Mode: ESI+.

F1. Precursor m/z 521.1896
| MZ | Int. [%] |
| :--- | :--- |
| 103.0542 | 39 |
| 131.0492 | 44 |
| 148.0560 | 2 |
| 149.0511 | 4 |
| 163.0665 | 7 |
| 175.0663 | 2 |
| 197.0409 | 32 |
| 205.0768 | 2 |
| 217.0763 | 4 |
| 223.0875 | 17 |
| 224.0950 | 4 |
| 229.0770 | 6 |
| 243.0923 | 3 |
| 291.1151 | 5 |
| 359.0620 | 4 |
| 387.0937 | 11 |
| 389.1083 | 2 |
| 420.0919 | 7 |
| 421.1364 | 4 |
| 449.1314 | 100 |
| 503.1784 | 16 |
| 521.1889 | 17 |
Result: Neutral formula C26H27F3N2O6 ([M+H]+); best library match Tezacaftor, SMILES CC(C)(CO)c1cc2cc(NC(=O)C3(c4ccc5c(c4)OC(F)(F)O5)CC3)c(F)cc2n1CC(O)CO. (Organoheterocyclic compounds / Indoles and derivatives). It comes off at 6.5 min.
Peak assignments: 103.0542: C8H7+ | 131.0492: C9H7O+ | 163.0665: C9H8FN2+ | 175.0663: C10H8FN2+ | 197.0409: C10H7F2O2+ (*C1(c2ccc3c(c2)OC(F)(F)O3)CC1) | 359.0620: C18H10F3N2O3+ | 389.1083: C23H15F2N2O2+ | 449.1314: C22H20F3N2O5+ loss of C4H8O | 503.1784: C26H26F3N2O5+ loss of H2O | 521.1889: C26H28F3N2O6+ precursor

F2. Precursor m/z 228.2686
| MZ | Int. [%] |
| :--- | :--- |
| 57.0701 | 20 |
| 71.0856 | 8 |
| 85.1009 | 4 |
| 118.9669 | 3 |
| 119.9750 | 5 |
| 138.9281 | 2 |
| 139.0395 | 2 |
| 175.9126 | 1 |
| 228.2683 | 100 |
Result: Composition C15H34N+; not identified further. Likely class: Organonitrogen compounds. It comes off at 6.6 min.
Peak assignments: 57.0701: C4H9+ | 71.0856: C5H11+ | 85.1009: C6H13+ | 228.2683: C15H34N+ precursor

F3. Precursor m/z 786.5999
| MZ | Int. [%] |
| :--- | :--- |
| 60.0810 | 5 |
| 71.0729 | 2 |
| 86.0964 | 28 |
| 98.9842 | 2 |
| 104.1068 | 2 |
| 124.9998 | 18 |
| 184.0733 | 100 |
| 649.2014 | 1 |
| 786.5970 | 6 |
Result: Level 3: PC 36:2 | C44H84NO8P | [M+H]+. It comes off at 6.6 min.
Peak assignments: 60.0810: C3H10N+ | 86.0964: C5H12N+ | 124.9998: C2H6O4P+ | 184.0733: C5H15NO4P+ | 786.5970: C44H85NO8P+ precursor

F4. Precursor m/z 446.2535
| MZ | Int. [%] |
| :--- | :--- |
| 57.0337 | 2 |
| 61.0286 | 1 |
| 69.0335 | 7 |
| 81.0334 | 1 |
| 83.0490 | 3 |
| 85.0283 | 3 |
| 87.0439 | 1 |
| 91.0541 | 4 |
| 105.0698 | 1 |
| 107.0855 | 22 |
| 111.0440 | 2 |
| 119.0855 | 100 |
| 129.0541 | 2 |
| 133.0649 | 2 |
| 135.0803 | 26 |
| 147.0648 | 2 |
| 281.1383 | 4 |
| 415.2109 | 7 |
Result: Ion C25H36NO6+, likely [M+NH4]+ of C25H32O6; structure open. It comes off at 6.6 min.
Possible structures for C25H32O6 [M+NH4]+ (probability): Cc1ccc(C2OC(C(O)CO)C3OC(c4ccc(C)c(C)c4)OC(C)C3O2)cc1C: 13% | Cc1ccc(C2OC3COC(c4ccc(C(C)C)cc4)OC3C(C(O)CO)O2)cc1C: 9% | Cc1ccc(C2OCC3OC(c4ccc(C(C)C)cc4)OC(C(O)CO)C3O2)cc1C: 5% | other: 73%
Peak assignments: 69.0335: C4H5O+ | 91.0541: C7H7+ | 107.0855: C8H11+ | 119.0855: C9H11+ | 135.0803: C9H11O+ | 415.2109: C24H31O6+ loss of CH5N

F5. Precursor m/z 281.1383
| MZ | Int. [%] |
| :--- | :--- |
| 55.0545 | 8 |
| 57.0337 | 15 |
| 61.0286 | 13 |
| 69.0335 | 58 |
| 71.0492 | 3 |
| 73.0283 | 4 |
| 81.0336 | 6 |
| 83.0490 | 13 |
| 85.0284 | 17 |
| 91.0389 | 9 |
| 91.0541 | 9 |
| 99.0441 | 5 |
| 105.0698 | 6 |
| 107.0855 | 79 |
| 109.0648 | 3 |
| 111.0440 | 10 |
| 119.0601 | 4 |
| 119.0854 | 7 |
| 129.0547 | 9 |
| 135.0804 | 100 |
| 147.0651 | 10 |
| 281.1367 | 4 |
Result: Composition C15H21O5+; not identified further. It comes off at 6.6 min.
Possible structures for C15H22O6 [M+H-H2O]+ (probability): Cc1ccc(C2OC(CO)C(O)C(C(O)CO)O2)cc1C: 27% | Cc1ccc(C2OCC(O)C(C(O)C(O)CO)O2)cc1C: 9% | Cc1ccc(C2OCC(O)C(C(O)C(O)CO)O2)c(C)c1: 7% | other: 57%
Peak assignments: 55.0545: C4H7+ | 57.0337: C3H5O+ | 61.0286: C2H5O2+ | 69.0335: C4H5O+ | 81.0336: C5H5O+ | 83.0490: C5H7O+ | 85.0284: C4H5O2+ | 91.0389: C3H7O3+ | 91.0541: C7H7+ | 99.0441: C5H7O2+ | 105.0698: C8H9+ | 107.0855: C8H11+ | 111.0440: C6H7O2+ | 119.0854: C9H11+ | 129.0547: C6H9O3+ | 135.0804: C9H11O+ | 147.0651: C6H11O4+ | 281.1367: C15H21O5+ precursor

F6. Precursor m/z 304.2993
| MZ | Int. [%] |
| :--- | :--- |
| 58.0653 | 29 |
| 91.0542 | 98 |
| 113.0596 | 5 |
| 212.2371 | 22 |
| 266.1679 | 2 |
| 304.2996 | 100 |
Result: [M]+ of C21H38N: Benzododecinium, CCCCCCCCCCCC[N+](C)(C)Cc1ccccc1, or an isomer much like it. Likely class: Benzene and substituted derivatives. It comes off at 6.7 min.
Possible structures for C21H38N [M]+ (probability): Benzododecinium, CCCCCCCCCCCC[N+](C)(C)Cc1ccccc1: 97% | other: 3%
Peak assignments: 58.0653: C3H8N+ | 91.0542: C7H7+ | 212.2371: C14H30N+ loss of C7H8 | 304.2996: C21H38N+ precursor

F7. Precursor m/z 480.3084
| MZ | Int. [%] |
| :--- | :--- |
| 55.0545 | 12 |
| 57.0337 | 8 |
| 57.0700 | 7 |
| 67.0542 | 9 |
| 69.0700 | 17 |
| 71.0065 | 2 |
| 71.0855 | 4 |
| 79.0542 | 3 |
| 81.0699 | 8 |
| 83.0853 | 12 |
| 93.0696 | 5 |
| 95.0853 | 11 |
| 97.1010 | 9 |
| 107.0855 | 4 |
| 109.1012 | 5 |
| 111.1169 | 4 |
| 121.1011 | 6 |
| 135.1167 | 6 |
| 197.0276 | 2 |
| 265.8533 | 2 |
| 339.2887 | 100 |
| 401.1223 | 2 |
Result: LPE 18:1, C23H46NO7P, [M+H]+; lysophosphatidylethanolamine by its class-specific fragments. Double-bond position and branching are not determined. It comes off at 6.7 min.
Peak assignments: 55.0545: C4H7+ | 57.0337: C3H5O+ | 57.0700: C4H9+ | 67.0542: C5H7+ | 69.0700: C5H9+ | 71.0855: C5H11+ | 81.0699: C6H9+ | 83.0853: C6H11+ | 93.0696: C7H9+ | 95.0853: C7H11+ | 97.1010: C7H13+ | 109.1012: C8H13+ | 121.1011: C9H13+ | 135.1167: C10H15+ | 339.2887: C21H39O3+

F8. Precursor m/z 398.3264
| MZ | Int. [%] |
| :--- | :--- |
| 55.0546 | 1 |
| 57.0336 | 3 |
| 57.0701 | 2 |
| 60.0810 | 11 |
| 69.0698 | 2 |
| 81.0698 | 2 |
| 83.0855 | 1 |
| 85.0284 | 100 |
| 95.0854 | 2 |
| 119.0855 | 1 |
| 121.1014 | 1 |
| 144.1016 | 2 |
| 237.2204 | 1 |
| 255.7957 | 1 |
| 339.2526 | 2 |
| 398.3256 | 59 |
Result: [M+H]+ of CAR 16:1, C23H43NO4 (rule-based lipid annotation). It comes off at 6.8 min.
Peak assignments: 60.0810: C3H10N+ | 85.0284: C4H5O2+ | 398.3256: C23H44NO4+ precursor

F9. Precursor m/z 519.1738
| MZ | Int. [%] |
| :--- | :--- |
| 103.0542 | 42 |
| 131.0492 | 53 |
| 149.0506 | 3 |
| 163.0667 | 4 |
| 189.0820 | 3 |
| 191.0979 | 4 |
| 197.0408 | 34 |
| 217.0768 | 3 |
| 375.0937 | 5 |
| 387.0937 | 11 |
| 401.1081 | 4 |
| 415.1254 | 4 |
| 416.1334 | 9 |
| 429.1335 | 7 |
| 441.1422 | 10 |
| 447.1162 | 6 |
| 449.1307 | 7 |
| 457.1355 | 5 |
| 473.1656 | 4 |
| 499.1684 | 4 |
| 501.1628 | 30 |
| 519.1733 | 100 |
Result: Tezacaftor metabolite M1, C26H25F3N2O6, [M+H]+, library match (level 2). SMILES CC1(C)c2cc3cc(NC(=O)C4(c5ccc6c(c5)OC(F)(F)O6)CC4)c(F)cc3n2CC(CO)OC1O. It comes off at 6.8 min.
Peak assignments: 103.0542: C8H7+ | 131.0492: C9H7O+ | 149.0506: C8H6FN2+ | 163.0667: C9H8FN2+ | 189.0820: C11H10FN2+ | 191.0979: C11H12FN2+ | 197.0408: C10H7F2O2+ (*C1(c2ccc3c(c2)OC(F)(F)O3)CC1) | 375.0937: C19H14F3N2O3+ | 441.1422: C24H20F3N2O3+ loss of C2H6O3 | 447.1162: C22H18F3N2O5+ loss of C4H8O | 457.1355: C24H20F3N2O4+ loss of C2H6O2 | 501.1628: C26H24F3N2O5+ loss of H2O | 519.1733: C26H26F3N2O6+ precursor

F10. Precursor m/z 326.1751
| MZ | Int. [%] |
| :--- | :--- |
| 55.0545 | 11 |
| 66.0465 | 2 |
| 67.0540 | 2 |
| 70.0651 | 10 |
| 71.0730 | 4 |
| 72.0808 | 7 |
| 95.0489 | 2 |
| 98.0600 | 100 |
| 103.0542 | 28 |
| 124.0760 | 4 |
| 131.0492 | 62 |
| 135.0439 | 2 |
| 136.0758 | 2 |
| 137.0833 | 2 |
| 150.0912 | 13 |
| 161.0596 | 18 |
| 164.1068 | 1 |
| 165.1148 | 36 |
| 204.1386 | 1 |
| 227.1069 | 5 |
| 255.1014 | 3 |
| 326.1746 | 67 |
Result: Composition C20H24NO3+; not identified further. Likely class: Benzodioxoles. It comes off at 6.8 min.
Peak assignments: 55.0545: C4H7+ | 70.0651: C4H8N+ | 72.0808: C4H10N+ | 98.0600: C5H8NO+ | 103.0542: C8H7+ | 124.0760: C7H10NO+ | 131.0492: C9H7O+ | 150.0912: C9H12NO+ | 161.0596: C10H9O2+ | 165.1148: C10H15NO+• | 227.1069: C15H15O2+ loss of C5H9NO | 326.1746: C20H24NO3+ precursor

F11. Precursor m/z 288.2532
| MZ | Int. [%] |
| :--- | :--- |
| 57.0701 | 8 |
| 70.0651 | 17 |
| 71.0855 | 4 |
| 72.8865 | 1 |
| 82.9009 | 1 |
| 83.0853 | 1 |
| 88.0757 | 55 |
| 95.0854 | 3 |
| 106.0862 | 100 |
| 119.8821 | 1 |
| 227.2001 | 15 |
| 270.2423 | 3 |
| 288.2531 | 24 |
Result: Level 2: Lauryl diethanolamide | C16H33NO3 | [M+H]+ | CCCCCCCCCCCC(=O)N(CCO)CCO Chain isomers are possible. Belongs to Fatty Acyls. It comes off at 6.8 min.
Peak assignments: 57.0701: C4H9+ | 70.0651: C4H8N+ | 71.0855: C5H11+ | 83.0853: C6H11+ | 88.0757: C4H10NO+ | 95.0854: C7H11+ | 106.0862: C4H12NO2+ | 227.2001: C14H27O2+ loss of C2H7NO | 270.2423: C16H32NO2+ loss of H2O | 288.2531: C16H34NO3+ precursor

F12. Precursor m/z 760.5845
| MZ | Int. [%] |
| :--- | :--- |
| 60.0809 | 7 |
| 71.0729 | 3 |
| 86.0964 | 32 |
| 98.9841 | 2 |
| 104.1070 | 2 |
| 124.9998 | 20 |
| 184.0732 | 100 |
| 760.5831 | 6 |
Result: Level 3: PC 34:1 | C42H82NO8P | [M+H]+. It comes off at 6.9 min.
Peak assignments: 60.0809: C3H10N+ | 86.0964: C5H12N+ | 124.9998: C2H6O4P+ | 184.0732: C5H15NO4P+ | 760.5831: C42H83NO8P+ precursor

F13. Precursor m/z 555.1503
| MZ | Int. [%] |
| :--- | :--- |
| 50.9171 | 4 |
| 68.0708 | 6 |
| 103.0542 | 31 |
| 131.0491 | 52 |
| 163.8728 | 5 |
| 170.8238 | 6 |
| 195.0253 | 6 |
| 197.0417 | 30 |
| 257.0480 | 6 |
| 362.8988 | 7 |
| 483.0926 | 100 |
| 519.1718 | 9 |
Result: Not annotated. It comes off at 6.9 min.

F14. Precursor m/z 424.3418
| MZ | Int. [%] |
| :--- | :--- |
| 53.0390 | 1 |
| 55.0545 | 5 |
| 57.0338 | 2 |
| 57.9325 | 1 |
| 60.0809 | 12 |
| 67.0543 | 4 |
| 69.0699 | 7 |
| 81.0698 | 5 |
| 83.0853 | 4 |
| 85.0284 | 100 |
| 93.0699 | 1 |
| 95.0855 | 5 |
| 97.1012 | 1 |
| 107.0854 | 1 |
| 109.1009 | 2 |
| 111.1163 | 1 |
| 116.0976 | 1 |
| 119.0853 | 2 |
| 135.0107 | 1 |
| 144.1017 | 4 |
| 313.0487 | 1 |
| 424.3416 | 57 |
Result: Composition C25H46NO4+; not identified further. Likely class: Fatty Acyls. It comes off at 6.9 min.
Peak assignments: 55.0545: C4H7+ | 60.0809: C3H10N+ | 69.0699: C5H9+ | 81.0698: C6H9+ | 85.0284: C4H5O2+ | 95.0855: C7H11+ | 144.1017: C7H14NO2+ | 424.3416: C25H46NO4+ precursor

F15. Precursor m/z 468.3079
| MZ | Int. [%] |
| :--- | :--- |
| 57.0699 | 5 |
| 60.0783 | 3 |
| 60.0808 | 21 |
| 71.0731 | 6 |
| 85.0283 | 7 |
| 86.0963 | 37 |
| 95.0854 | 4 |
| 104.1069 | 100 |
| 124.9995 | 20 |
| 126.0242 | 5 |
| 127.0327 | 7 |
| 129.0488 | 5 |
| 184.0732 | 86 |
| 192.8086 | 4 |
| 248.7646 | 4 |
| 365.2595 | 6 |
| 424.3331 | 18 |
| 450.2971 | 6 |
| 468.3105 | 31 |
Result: Lipid: LPC 14:0 (C22H46NO7P, [M+H]+). Branching and the place of the chain on the backbone are not determined. It comes off at 7.0 min.
Peak assignments: 57.0699: C4H9+ | 60.0808: C3H10N+ | 85.0283: C4H5O2+ | 86.0963: C5H12N+ | 95.0854: C7H11+ | 104.1069: C5H14NO+ | 124.9995: C2H6O4P+ | 184.0732: C5H15NO4P+ | 450.2971: C22H45NO6P+ loss of H2O | 468.3105: C22H47NO7P+ precursor

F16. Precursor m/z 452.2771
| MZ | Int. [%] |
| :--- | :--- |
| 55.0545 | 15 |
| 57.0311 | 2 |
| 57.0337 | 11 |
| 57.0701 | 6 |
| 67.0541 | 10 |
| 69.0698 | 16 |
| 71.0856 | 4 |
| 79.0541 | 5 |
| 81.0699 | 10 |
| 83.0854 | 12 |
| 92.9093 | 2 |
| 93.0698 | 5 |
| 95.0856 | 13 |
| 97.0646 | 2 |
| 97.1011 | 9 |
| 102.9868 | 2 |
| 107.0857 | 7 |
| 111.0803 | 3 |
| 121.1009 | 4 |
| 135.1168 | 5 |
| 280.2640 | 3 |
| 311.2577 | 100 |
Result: Level 3: LPE 16:1 | C21H42NO7P | [M+H]+. It comes off at 7.0 min.
Peak assignments: 55.0545: C4H7+ | 57.0337: C3H5O+ | 57.0701: C4H9+ | 67.0541: C5H7+ | 69.0698: C5H9+ | 71.0856: C5H11+ | 79.0541: C6H7+ | 81.0699: C6H9+ | 83.0854: C6H11+ | 93.0698: C7H9+ | 95.0856: C7H11+ | 97.1011: C7H13+ | 107.0857: C8H11+ | 121.1009: C9H13+ | 135.1168: C10H15+ | 311.2577: C19H35O3+

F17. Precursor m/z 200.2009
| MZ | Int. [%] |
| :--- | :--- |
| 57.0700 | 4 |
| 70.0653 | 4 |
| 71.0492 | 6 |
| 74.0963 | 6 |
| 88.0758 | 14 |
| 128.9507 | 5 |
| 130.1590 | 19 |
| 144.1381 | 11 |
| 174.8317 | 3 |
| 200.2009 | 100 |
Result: Ion C12H26NO+, likely [M+H]+ of C12H25NO; structure open. It comes off at 7.0 min.
Possible structures for C12H25NO [M+H]+ (probability): N,N-dibutylbutanamide, CCCCN(CCCC)C(=O)CCC: 47% | other: 53%
Peak assignments: 57.0700: C4H9+ | 70.0653: C4H8N+ | 71.0492: C4H7O+ | 74.0963: C4H12N+ | 88.0758: C4H10NO+ | 130.1590: C8H20N+ loss of C4H6O | 144.1381: C8H18NO+ loss of C4H8 | 200.2009: C12H26NO+ precursor

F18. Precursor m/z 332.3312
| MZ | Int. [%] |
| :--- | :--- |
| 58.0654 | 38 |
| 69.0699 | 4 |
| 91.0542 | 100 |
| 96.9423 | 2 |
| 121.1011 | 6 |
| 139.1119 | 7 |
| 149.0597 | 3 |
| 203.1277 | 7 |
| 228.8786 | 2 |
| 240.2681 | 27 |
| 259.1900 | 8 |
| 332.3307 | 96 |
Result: [M]+ of C23H42N: Benzyl-dimethyl-tetradecylammonium, CCCCCCCCCCCCCC[N+](C)(C)Cc1ccccc1, or an isomer much like it. Likely class: Benzene and substituted derivatives. It comes off at 7.1 min.
Possible structures for C23H42N [M]+ (probability): Benzyl-dimethyl-tetradecylammonium, CCCCCCCCCCCCCC[N+](C)(C)Cc1ccccc1: 98% | other: 2%
Peak assignments: 58.0654: C3H8N+ | 69.0699: C5H9+ | 91.0542: C7H7+ | 121.1011: C9H13+ | 240.2681: C16H34N+ loss of C7H8 | 332.3307: C23H42N+ precursor

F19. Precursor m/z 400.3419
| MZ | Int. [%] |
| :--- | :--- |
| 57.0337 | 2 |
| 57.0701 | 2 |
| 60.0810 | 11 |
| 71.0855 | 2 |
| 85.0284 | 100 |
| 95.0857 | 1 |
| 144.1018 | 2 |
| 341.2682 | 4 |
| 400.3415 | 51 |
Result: Composition C23H46NO4+; not identified further. Likely class: Fatty Acyls. It comes off at 7.1 min.
Peak assignments: 60.0810: C3H10N+ | 85.0284: C4H5O2+ | 400.3415: C23H46NO4+ precursor

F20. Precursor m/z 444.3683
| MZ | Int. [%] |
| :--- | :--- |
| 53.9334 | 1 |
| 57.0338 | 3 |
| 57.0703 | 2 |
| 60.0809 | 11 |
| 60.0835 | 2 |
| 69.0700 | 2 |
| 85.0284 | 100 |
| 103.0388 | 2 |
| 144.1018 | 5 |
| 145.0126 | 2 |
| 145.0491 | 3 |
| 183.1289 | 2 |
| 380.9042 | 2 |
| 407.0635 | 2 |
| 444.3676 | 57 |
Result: Lipid: CAR 18:0;O (C25H49NO5, [M+H]+). It comes off at 7.1 min.
Peak assignments: 60.0809: C3H10N+ | 85.0284: C4H5O2+ | 144.1018: C7H14NO2+ | 444.3676: C25H50NO5+ precursor

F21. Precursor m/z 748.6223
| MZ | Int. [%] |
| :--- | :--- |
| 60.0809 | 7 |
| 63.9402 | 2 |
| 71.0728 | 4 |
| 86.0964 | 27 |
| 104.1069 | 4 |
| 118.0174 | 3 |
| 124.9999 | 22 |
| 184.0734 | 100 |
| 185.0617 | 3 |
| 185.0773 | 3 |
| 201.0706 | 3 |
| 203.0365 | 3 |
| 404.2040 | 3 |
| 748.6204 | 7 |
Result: [M+H]+ of PC O-34:0, C42H86NO7P (rule-based lipid annotation). It comes off at 7.2 min.
Peak assignments: 60.0809: C3H10N+ | 86.0964: C5H12N+ | 104.1069: C5H14NO+ | 124.9999: C2H6O4P+ | 184.0734: C5H15NO4P+ | 748.6204: C42H87NO7P+ precursor

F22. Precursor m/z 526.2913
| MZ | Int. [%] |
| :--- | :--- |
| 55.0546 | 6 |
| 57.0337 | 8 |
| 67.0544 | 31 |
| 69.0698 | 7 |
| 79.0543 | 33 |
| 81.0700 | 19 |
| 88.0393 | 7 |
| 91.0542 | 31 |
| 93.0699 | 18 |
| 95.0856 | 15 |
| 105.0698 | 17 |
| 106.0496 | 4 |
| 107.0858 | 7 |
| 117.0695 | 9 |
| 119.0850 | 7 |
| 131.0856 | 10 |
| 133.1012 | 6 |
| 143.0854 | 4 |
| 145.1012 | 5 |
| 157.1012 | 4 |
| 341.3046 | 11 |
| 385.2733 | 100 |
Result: Fragments are those of a lysophosphatidylethanolamine. Mass fits LPE 22:6, C27H44NO7P, as [M+H]+. It comes off at 7.2 min.
Peak assignments: 55.0546: C4H7+ | 57.0337: C3H5O+ | 67.0544: C5H7+ | 69.0698: C5H9+ | 79.0543: C6H7+ | 81.0700: C6H9+ | 88.0393: C3H6NO2+ | 91.0542: C7H7+ | 93.0699: C7H9+ | 95.0856: C7H11+ | 105.0698: C8H9+ | 106.0496: C3H8NO3+ | 107.0858: C8H11+ | 117.0695: C9H9+ | 119.0850: C9H11+ | 131.0856: C10H11+ | 133.1012: C10H13+ | 143.0854: C11H11+ | 145.1012: C11H13+ | 157.1012: C12H13+ | 341.3046: C21H41O3+ | 385.2733: C25H37O3+

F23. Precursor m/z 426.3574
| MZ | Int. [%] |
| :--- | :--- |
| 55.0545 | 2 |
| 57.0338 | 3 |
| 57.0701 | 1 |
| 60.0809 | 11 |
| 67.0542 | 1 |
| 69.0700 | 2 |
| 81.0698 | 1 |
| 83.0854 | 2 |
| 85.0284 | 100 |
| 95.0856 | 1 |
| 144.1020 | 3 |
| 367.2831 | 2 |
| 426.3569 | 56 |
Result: Composition C25H48NO4+; not identified further. It comes off at 7.2 min.
Peak assignments: 60.0809: C3H10N+ | 85.0284: C4H5O2+ | 426.3569: C25H48NO4+ precursor

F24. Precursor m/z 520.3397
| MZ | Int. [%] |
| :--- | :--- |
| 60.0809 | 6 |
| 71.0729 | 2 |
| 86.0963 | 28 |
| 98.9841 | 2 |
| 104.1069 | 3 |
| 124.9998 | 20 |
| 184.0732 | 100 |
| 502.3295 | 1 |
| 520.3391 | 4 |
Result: [M+H]+ of LPC 18:2, C26H50NO7P (rule-based lipid annotation). It comes off at 7.2 min.
Peak assignments: 60.0809: C3H10N+ | 86.0963: C5H12N+ | 124.9998: C2H6O4P+ | 184.0732: C5H15NO4P+ | 520.3391: C26H51NO7P+ precursor

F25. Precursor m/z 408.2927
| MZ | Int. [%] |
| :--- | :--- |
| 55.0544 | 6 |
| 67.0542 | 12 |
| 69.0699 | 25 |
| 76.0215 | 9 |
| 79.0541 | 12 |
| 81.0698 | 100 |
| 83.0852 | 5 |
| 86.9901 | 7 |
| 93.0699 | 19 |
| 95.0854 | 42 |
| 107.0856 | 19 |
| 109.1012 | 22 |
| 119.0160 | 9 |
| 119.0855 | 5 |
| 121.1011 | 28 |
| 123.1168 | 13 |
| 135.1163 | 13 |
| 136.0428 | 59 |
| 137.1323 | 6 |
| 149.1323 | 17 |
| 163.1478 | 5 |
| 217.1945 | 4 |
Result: Ion C24H42NO2S+, likely [M+H]+ of C24H41NO2S; structure open. Likely class: Prenol lipids. It comes off at 7.2 min.
Possible structures for C24H41NO2S [M+H]+ (probability): COC(=O)C(N)CSCC=C(C)CCC=C(C)CCC=C(C)CCC=C(C)C: 37% | COC(=O)C(CS)NCC=C(C)CCC=C(C)CCC=C(C)CCC=C(C)C: 4% | COC(=O)C(N)CSC(C=C(C)CCC=C(C)C)CC=C(C)CCC=C(C)C: 3% | other: 56%
Peak assignments: 55.0544: C4H7+ | 67.0542: C5H7+ | 69.0699: C5H9+ | 76.0215: C2H6NS+ | 79.0541: C6H7+ | 81.0698: C6H9+ | 83.0852: C6H11+ | 86.9901: C3H3OS+ | 93.0699: C7H9+ | 95.0854: C7H11+ | 107.0856: C8H11+ | 109.1012: C8H13+ | 119.0160: C4H7O2S+ | 119.0855: C9H11+ | 121.1011: C9H13+ | 123.1168: C9H15+ | 135.1163: C10H15+ | 136.0428: C4H10NO2S+ | 137.1323: C10H17+ | 149.1323: C11H17+ | 163.1478: C12H19+ | 217.1945: C16H25+

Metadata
Source: Homo sapiens
MS platform: Q Exactive
Sample: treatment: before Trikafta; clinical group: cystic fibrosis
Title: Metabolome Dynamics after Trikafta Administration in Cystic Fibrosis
Keywords: Cystic fibrosis, TRIKAFTA
